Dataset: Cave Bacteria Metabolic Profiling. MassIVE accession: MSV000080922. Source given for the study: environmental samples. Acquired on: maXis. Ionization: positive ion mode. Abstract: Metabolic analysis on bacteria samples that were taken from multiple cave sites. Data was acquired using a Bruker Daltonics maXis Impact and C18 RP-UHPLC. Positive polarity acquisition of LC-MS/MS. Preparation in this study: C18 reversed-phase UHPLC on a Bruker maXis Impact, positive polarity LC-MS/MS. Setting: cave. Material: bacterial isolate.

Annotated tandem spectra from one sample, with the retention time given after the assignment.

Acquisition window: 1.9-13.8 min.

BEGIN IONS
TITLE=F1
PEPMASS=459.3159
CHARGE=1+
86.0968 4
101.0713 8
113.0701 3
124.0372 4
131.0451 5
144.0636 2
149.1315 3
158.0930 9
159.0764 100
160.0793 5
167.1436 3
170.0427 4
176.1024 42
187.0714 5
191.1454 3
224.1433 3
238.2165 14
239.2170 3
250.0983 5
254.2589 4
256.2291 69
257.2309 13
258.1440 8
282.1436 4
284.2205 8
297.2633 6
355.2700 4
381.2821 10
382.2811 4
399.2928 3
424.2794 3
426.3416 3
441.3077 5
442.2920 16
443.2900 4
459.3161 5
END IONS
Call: C22H43N4O6+; most likely C22H42N4O6 as [M+H]+. No structure assigned. (p = 0.94). Eluted at 4.54 min.
Peak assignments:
m/z 101.0713 C4H9N2O+
m/z 131.0451 C4H7N2O3+
m/z 158.0930 C6H12N3O2+
m/z 159.0764 C6H11N2O3+
m/z 176.1024 C6H14N3O3+
m/z 187.0714 C7H11N2O4+
m/z 238.2165 C15H28NO+
m/z 256.2291 C15H30NO2+
m/z 258.1440 C11H20N3O4+
m/z 284.2205 C16H30NO3+
m/z 297.2633 C16H33N4O+
m/z 441.3077 C22H41N4O5+ (loss of H2O)
m/z 442.2920 C22H40N3O6+ (loss of NH3)
m/z 443.2900 C21H39N4O6+ (loss of CH4)
m/z 459.3161 C22H43N4O6+ precursor

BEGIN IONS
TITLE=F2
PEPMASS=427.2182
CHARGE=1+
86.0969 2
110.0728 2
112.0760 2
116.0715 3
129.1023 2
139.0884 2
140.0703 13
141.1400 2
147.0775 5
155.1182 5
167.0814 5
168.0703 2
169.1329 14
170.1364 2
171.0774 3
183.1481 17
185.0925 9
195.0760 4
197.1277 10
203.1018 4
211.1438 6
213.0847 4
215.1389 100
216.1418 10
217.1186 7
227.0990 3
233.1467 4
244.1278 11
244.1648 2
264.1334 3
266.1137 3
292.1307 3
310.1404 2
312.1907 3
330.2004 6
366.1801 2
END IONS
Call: Composition C19H31N4O7+; not identified further. (p = 0.90). Eluted at 2.40 min.
Peak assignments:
m/z 140.0703 C7H10NO2+
m/z 147.0775 C5H11N2O3+
m/z 155.1182 C8H15N2O+
m/z 167.0814 C8H11N2O2+
m/z 169.1329 C9H17N2O+
m/z 183.1481 C10H19N2O+
m/z 185.0925 C8H13N2O3+
m/z 195.0760 C9H11N2O3+
m/z 197.1277 C10H17N2O2+
m/z 211.1438 C11H19N2O2+
m/z 215.1389 C10H19N2O3+
m/z 217.1186 C9H17N2O4+
m/z 244.1278 C10H18N3O4+
m/z 330.2004 C15H28N3O5+ (loss of C4H3NO2)
Structure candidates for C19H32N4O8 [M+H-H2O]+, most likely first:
CC(C)C(NC(=O)C1CCCN1C(=O)C(NC(=O)C(N)CCC(=O)O)C(C)O)C(=O)O (in silico) 0.17
not listed 0.83

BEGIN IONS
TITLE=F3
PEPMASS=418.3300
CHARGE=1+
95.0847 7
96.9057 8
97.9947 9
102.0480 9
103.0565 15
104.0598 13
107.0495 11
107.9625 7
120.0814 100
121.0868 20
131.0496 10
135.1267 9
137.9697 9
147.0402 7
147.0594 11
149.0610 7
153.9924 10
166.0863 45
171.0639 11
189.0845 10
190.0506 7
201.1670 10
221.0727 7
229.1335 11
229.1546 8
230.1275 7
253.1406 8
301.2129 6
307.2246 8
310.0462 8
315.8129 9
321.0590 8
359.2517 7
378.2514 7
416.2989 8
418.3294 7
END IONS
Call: C26H44NO3+; most likely C26H43NO3 as [M+H]+. No structure assigned. Likely class: Carboxylic acids and derivatives. (p = 0.91). Eluted at 8.73 min.
Peak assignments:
m/z 95.0847 C7H11+
m/z 107.0495 C7H7O+
m/z 120.0814 C8H10N+
m/z 131.0496 C9H7O+
m/z 149.0610 C9H9O2+
m/z 166.0863 C9H12NO2+
m/z 301.2129 C20H29O2+
m/z 307.2246 C19H31O3+
m/z 418.3294 C26H44NO3+ precursor
Structure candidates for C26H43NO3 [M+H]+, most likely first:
Phe-C17:0, CCCCCCCCCCCCCCCCC(=O)NC(Cc1ccccc1)C(=O)O (in silico) 0.06
not listed 0.94

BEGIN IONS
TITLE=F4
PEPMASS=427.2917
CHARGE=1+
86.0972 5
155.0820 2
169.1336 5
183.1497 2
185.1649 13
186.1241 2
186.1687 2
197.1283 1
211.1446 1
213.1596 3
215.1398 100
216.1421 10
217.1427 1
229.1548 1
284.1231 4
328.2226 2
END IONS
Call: C21H39N4O5+; most likely C21H38N4O5 as [M+H]+. No structure assigned. Likely class: Polypeptides. (p = 0.99). Eluted at 3.14 min.
Peak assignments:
m/z 86.0972 C5H12N+
m/z 169.1336 C9H17N2O+
m/z 185.1649 C10H21N2O+
m/z 215.1398 C10H19N2O3+
Structure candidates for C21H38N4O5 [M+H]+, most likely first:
CC(C)CC(NC(=O)C(N)C(C)C)C(=O)N1CCCC1C(=O)NC(C(=O)O)C(C)C 0.30
CCC(C)C(NC(=O)C(N)C(C)C)C(=O)N1CCCC1C(=O)NC(C(=O)O)C(C)C (in silico) 0.06
CC(C)CC(N)C(=O)NC(C(=O)N1CCCC1C(=O)NC(C(=O)O)C(C)C)C(C)C (in silico) 0.03
CCC(C)C(N)C(=O)NC(C(=O)N1CCCC1C(=O)NC(C(=O)O)C(C)C)C(C)C (in silico) 0.03
not listed 0.58

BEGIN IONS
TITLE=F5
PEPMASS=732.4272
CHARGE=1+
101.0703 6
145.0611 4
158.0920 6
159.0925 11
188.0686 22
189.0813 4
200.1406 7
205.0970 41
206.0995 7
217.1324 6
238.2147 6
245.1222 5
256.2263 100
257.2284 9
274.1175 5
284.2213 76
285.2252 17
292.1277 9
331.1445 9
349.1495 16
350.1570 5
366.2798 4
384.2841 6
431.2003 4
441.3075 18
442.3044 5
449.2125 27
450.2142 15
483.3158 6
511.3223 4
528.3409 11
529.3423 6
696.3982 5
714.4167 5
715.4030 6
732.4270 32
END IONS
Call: C36H58N7O9+; most likely C36H57N7O9 as [M+H]+. No structure assigned. Likely class: Polypeptides. (p = 0.93). Eluted at 4.99 min.
Peak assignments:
m/z 101.0703 C4H9N2O+
m/z 145.0611 C5H9N2O3+
m/z 158.0920 C6H12N3O2+
m/z 159.0925 C10H11N2+
m/z 200.1406 C9H18N3O2+
m/z 205.0970 C11H13N2O2+
m/z 217.1324 C13H17N2O+
m/z 238.2147 C15H28NO+
m/z 714.4167 C36H56N7O8+ (loss of H2O)
m/z 715.4030 C36H55N6O9+ (loss of NH3)
m/z 732.4270 C36H58N7O9+ precursor

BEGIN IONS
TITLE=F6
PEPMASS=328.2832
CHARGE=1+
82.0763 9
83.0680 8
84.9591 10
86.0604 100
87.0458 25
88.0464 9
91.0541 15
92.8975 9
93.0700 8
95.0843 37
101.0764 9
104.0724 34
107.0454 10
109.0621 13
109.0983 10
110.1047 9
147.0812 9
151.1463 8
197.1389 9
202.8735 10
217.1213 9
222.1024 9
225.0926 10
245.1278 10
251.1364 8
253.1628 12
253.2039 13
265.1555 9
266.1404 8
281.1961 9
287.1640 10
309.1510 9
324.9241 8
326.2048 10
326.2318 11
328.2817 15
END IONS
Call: Composition C19H38NO3+; not identified further. (p = 0.98). Eluted at 7.22 min.
Peak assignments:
m/z 86.0604 C4H8NO+
m/z 87.0458 C4H7O2+
m/z 91.0541 C7H7+
m/z 93.0700 C7H9+
m/z 95.0843 C7H11+
m/z 104.0724 C4H10NO2+
m/z 147.0812 C10H11O+
m/z 328.2817 C19H38NO3+ precursor
Structure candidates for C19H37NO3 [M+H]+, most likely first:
GABA-C15:0, CCCCCCCCCCCCCCC(=O)NCCCC(=O)O (in silico) 0.08
not listed 0.92

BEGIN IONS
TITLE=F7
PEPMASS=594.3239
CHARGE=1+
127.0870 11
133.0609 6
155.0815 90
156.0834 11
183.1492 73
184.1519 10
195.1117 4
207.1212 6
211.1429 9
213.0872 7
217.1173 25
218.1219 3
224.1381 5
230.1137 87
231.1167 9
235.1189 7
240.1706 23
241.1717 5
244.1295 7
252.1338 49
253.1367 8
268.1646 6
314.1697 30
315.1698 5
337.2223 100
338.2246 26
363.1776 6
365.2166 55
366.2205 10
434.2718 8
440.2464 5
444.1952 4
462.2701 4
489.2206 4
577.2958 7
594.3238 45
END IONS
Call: C27H44N7O8+; most likely C27H43N7O8 as [M+H]+. No structure assigned. (p = 1.00). Eluted at 2.76 min.
Peak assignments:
m/z 127.0870 C6H11N2O+
m/z 133.0609 C4H9N2O3+
m/z 155.0815 C7H11N2O2+
m/z 183.1492 C10H19N2O+
m/z 240.1706 C12H22N3O2+
m/z 252.1338 C12H18N3O3+
m/z 577.2958 C27H41N6O8+ (loss of NH3)
m/z 594.3238 C27H44N7O8+ precursor
Structure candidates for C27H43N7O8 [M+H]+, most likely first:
CCC(C)C(NC(=O)C1CCCN1C(=O)CNC(=O)C1CCCN1)C(=O)N1CCCC1C(=O)NC(CC(N)=O)C(=O)O 0.43
not listed 0.57

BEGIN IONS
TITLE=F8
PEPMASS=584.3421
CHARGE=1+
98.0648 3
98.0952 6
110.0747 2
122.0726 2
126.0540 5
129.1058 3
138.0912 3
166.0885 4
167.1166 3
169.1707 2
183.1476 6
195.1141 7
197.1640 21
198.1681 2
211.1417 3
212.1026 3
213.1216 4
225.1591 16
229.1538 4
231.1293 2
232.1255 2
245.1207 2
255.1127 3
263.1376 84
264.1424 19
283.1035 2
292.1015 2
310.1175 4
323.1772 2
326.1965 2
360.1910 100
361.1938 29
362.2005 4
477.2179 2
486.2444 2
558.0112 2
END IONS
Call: C31H46N5O6+; most likely C31H45N5O6 as [M+H]+. No structure assigned. Likely class: Polypeptides. (p = 0.94). Eluted at 4.44 min.
Peak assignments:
m/z 98.0952 C6H12N+
m/z 126.0540 C6H8NO2+
m/z 195.1141 C10H15N2O2+
m/z 197.1640 C11H21N2O+
m/z 225.1591 C12H21N2O2+

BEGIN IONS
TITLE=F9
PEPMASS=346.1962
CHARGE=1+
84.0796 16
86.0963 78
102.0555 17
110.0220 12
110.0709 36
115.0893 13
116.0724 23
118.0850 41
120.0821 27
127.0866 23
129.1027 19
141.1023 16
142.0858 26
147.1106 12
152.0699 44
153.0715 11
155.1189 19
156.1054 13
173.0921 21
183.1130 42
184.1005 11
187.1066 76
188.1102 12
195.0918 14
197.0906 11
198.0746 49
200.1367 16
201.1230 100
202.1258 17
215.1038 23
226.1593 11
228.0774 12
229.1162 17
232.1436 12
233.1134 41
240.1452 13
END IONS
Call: C15H28N3O6+; most likely C15H27N3O6 as [M+H]+. No structure assigned. (p = 0.94). Eluted at 2.59 min.
Peak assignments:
m/z 84.0796 C5H10N+
m/z 86.0963 C5H12N+
m/z 102.0555 C4H8NO2+
m/z 110.0220 C5H4NO2+
m/z 110.0709 C5H8N3+
m/z 116.0724 C5H10NO2+
m/z 118.0850 C5H12NO2+
m/z 120.0821 C8H10N+
m/z 127.0866 C6H11N2O+
m/z 129.1027 C6H13N2O+
m/z 141.1023 C7H13N2O+
m/z 142.0858 C7H12NO2+
m/z 152.0699 C8H10NO2+
m/z 155.1189 C8H15N2O+
m/z 173.0921 C7H13N2O3+
m/z 183.1130 C9H15N2O2+
m/z 187.1066 C8H15N2O3+
m/z 197.0906 C9H13N2O3+
m/z 201.1230 C9H17N2O3+
m/z 215.1038 C9H15N2O4+
m/z 229.1162 C10H17N2O4+
m/z 232.1436 C13H18N3O+
m/z 233.1134 C9H17N2O5+
m/z 240.1452 C9H22NO6+

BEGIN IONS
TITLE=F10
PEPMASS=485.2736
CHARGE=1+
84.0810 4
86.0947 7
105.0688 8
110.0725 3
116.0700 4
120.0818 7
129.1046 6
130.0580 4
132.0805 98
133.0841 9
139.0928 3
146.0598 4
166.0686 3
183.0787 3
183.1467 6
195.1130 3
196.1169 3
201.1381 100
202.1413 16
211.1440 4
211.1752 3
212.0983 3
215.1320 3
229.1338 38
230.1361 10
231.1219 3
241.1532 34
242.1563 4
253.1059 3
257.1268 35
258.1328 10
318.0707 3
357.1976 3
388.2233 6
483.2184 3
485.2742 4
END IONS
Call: C26H37N4O5+; most likely C26H36N4O5 as [M+H]+. No structure assigned. Likely class: Carboxylic acids and derivatives. (p = 0.91). Eluted at 3.92 min.
Peak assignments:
m/z 84.0810 C5H10N+
m/z 86.0947 C5H12N+
m/z 105.0688 C8H9+
m/z 120.0818 C8H10N+
m/z 132.0805 C9H10N+
m/z 146.0598 C9H8NO+
m/z 201.1381 C13H17N2+
m/z 229.1338 C14H17N2O+
m/z 388.2233 C21H30N3O4+ (loss of C5H7NO)
m/z 485.2742 C26H37N4O5+ precursor

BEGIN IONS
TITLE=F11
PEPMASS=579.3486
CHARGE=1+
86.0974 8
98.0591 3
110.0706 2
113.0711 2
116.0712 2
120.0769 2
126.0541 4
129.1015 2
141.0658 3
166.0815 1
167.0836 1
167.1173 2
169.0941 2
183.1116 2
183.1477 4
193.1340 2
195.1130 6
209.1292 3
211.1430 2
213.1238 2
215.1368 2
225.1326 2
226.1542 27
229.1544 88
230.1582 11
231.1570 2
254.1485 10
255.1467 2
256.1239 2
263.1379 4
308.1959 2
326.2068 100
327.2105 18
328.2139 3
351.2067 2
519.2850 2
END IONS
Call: C28H47N6O7+; most likely C28H46N6O7 as [M+H]+. No structure assigned. Likely class: Polypeptides. (p = 0.98). Eluted at 3.80 min.
Peak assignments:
m/z 86.0974 C5H12N+
m/z 126.0541 C6H8NO2+
m/z 195.1130 C10H15N2O2+
m/z 226.1542 C11H20N3O2+
m/z 229.1544 C11H21N2O3+

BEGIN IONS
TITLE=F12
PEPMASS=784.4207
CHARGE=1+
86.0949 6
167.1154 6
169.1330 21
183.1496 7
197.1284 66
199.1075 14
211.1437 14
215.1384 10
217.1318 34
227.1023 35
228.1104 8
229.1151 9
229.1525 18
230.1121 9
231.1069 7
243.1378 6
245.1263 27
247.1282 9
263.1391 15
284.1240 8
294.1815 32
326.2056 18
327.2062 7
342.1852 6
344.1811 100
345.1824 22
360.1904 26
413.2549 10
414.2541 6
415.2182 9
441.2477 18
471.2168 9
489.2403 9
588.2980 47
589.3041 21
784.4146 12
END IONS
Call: C39H58N7O10+; most likely C39H57N7O10 as [M+H]+. No structure assigned. Likely class: Carboxylic acids and derivatives. (p = 0.95). Eluted at 3.94 min.
Peak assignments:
m/z 86.0949 C5H12N+
m/z 167.1154 C4H15N4O3+
m/z 169.1330 C9H17N2O+
m/z 183.1496 C10H19N2O+
m/z 197.1284 C10H17N2O2+
m/z 199.1075 C9H15N2O3+
m/z 211.1437 C11H19N2O2+
m/z 215.1384 C10H19N2O3+
m/z 229.1151 C5H17N4O6+
m/z 229.1525 C11H21N2O3+
m/z 263.1391 C14H19N2O3+
m/z 294.1815 C15H24N3O3+
Structure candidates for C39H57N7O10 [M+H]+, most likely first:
CC(C)C(NC(=O)C(CCC(=O)O)NC(=O)C1CCCN1C(=O)C(Cc1ccccc1)NC(=O)C1CCCN1C(=O)C(NC(=O)C1CCCN1)C(C)C)C(=O)O (in silico) 0.07
CC(C)C(N)C(=O)N1CCCC1C(=O)N1CCCC1C(=O)NC(Cc1ccccc1)C(=O)N1CCCC1C(=O)NC(CCC(=O)O)C(=O)NC(C(=O)O)C(C)C (in silico) 0.04
not listed 0.89

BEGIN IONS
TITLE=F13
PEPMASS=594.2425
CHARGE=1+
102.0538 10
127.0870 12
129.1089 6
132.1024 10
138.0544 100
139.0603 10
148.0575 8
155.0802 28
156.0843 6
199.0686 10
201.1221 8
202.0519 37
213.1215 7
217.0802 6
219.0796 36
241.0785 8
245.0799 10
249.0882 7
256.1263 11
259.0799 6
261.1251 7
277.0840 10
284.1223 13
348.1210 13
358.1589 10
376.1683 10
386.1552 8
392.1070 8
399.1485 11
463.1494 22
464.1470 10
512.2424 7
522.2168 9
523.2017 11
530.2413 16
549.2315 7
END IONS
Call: C23H40N5O11S+; most likely C23H39N5O11S as [M+H]+. No structure assigned. (p = 0.90). Eluted at 1.99 min.
Peak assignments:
m/z 127.0870 C6H11N2O+
m/z 132.1024 C6H14NO2+
m/z 138.0544 C7H8NO2+
m/z 256.1263 C6H18N5O6+
m/z 512.2424 C19H38N5O9S+ (loss of C4H2O2)
